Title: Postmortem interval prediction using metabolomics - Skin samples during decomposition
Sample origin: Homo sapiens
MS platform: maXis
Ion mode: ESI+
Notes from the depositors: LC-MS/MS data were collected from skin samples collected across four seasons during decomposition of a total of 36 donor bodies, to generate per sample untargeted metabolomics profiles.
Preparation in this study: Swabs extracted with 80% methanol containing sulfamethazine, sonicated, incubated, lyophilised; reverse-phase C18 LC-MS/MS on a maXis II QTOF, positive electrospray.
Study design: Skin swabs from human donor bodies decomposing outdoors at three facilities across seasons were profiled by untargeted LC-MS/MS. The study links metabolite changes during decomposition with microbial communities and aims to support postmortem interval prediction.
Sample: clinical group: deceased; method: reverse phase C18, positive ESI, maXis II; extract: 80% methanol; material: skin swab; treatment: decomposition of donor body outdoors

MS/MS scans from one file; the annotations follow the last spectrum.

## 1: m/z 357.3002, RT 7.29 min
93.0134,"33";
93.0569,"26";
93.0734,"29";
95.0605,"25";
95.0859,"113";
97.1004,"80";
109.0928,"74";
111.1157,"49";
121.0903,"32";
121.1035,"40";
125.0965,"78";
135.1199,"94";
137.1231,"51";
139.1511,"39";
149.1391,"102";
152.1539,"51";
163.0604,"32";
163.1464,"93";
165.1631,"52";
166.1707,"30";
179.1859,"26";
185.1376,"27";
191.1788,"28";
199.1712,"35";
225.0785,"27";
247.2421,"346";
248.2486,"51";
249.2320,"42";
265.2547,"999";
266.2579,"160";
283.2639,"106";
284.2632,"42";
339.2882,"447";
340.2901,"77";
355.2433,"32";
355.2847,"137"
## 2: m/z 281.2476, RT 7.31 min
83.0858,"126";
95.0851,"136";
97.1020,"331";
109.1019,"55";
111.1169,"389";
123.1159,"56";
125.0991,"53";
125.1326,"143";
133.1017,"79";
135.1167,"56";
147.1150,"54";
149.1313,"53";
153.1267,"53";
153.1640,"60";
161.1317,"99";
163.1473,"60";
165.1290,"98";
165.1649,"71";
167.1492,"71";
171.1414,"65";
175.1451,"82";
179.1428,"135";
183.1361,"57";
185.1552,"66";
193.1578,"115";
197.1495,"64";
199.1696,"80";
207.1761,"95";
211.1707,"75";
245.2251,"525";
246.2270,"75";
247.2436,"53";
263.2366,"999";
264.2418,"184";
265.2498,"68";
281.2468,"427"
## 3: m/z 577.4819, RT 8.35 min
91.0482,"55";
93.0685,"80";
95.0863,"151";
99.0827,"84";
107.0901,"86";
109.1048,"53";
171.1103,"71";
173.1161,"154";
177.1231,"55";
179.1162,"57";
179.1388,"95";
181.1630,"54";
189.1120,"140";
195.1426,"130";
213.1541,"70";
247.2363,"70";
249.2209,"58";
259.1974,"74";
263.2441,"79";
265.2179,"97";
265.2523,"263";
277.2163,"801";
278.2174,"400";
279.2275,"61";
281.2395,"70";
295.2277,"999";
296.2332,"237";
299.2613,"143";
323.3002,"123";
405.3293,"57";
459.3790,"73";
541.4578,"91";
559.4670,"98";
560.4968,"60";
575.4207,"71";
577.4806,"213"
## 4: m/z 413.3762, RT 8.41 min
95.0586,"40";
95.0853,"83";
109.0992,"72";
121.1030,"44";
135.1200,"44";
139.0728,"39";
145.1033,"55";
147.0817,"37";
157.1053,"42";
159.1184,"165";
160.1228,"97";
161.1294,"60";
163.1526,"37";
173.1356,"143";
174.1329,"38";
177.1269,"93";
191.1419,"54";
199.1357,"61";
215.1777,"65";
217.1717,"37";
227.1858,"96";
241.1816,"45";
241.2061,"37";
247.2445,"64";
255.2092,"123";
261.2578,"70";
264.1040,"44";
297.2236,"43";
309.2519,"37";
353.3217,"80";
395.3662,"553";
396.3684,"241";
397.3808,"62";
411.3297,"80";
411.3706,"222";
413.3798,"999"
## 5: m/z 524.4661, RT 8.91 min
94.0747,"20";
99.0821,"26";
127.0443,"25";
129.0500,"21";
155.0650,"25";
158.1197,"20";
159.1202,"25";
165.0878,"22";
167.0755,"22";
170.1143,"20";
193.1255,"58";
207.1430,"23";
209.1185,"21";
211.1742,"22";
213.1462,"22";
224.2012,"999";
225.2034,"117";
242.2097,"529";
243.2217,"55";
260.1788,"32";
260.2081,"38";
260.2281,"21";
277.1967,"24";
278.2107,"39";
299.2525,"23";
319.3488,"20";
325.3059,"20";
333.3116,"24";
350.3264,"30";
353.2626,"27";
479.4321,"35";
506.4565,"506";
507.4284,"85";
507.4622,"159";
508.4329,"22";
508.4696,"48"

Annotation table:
1 (357.3002): Level 3: C21H40O4 | [M+H]+ | MG 18:1 or isomer. The chain is known only by its carbons and double bonds. Belongs to monoacylglycerol.
Fragment ions: 339.2882: C21H39O3+; 283.2639: C18H35O2+; 265.2547: C18H33O+; 247.2421: C18H31+; 165.1631: C12H21+; 125.0965: C8H13O+; 111.1157: C8H15+; 97.1004: C7H13+; 95.0859: C7H11+
2 (281.2476): Ion formula C18H33O2+; adduct and structure open. Likely class: Fatty Acyls. Estimated probability 1.00.
Fragment ions: 281.2468: C18H33O2+ precursor; 263.2366: C18H31O+; 245.2251: C18H29+; 211.1707: C13H23O2+; 207.1761: C14H23O+; 199.1696: C12H23O2+; 193.1578: C13H21O+; 185.1552: C11H21O2+; 183.1361: C11H19O2+; 179.1428: C12H19O+; 165.1649: C12H21+; 165.1290: C11H17O+; 163.1473: C12H19+; 153.1640: C11H21+; 153.1267: C10H17O+; 149.1313: C11H17+; 135.1167: C10H15+; 133.1017: C10H13+; 125.1326: C9H17+; 123.1159: C9H15+; 111.1169: C8H15+; 109.1019: C8H13+; 97.1020: C7H13+; 95.0851: C7H11+; 83.0858: C6H11+
3 (577.4819): Ion formula C36H65O5+; adduct and structure open.
Fragment ions: 577.4806: C36H65O5+ precursor; 559.4670: C36H63O4+; 541.4578: C36H61O3+; 459.3790: C30H51O3+; 299.2613: C18H35O3+; 295.2277: C18H31O3+; 277.2163: C18H29O2+; 265.2523: C18H33O+; 265.2179: C17H29O2+; 249.2209: C17H29O+; 189.1120: C9H17O4+; 173.1161: C9H17O3+; 95.0863: C7H11+; 93.0685: C7H9+
4 (413.3762): Ion formula C29H49O+; adduct and structure open. Likely class: Steroids and steroid derivatives.
Fragment ions: 413.3798: C29H49O+ precursor; 395.3662: C29H47+; 353.3217: C26H41+; 261.2578: C19H33+; 255.2092: C19H27+; 247.2445: C18H31+; 215.1777: C16H23+; 191.1419: C13H19O+; 177.1269: C12H17O+; 159.1184: C12H15+; 147.0817: C10H11O+; 121.1030: C9H13+; 95.0853: C7H11+
5 (524.4661): Ion formula C32H62NO4+; adduct and structure open.
Fragment ions: 506.4565: C32H60NO3+; 242.2097: C14H28NO2+; 224.2012: C14H26NO+
